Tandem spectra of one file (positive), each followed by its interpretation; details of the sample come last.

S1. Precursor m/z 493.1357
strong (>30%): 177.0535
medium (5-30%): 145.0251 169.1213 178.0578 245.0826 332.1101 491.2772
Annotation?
The ion is C23H25O12+. Estimated probability 0.92. RT = 2.9 min.
Fragment ions: 177.0535 = C10H9O3+; 169.1213 = C10H17O2+

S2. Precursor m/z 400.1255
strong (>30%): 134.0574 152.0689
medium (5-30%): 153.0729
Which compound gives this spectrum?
Likely formula C17H21NO10 ([M+H]+, ion C17H22NO10+). Estimated probability 0.97. RT = 2.9 min.
Fragment ions: 152.0689 = C8H10NO2+
Possible structures for C17H21NO10 [M+H]+ (probability): CNc1ccccc1C(=O)OC1OC(COC(=O)CC(=O)O)C(O)C(O)C1O (in silico) 0.14; other 0.86

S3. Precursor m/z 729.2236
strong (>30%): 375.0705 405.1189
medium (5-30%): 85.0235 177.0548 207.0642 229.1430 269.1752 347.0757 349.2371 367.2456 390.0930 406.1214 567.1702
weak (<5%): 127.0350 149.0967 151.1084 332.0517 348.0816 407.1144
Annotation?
Likely formula C32H40O19 ([M+H]+, ion C32H41O19+). Estimated probability 0.93. RT = 3.1 min.
Fragment ions: 567.1702 = C26H31O14+; 407.1144 = C16H23O12+; 405.1189 = C20H21O9+; 390.0930 = C19H18O9+•; 375.0705 = C18H15O9+; 367.2456 = C21H35O5+; 349.2371 = C21H33O4+; 347.0757 = C17H15O8+; 269.1752 = C15H25O4+; 229.1430 = C12H21O4+; 207.0642 = C11H11O4+; 177.0548 = C10H9O3+

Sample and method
Organism: Citrus sinensis
Mass spectrometer: maXis 4G
Extract: ethanol (100%)
Material: leaf
Project: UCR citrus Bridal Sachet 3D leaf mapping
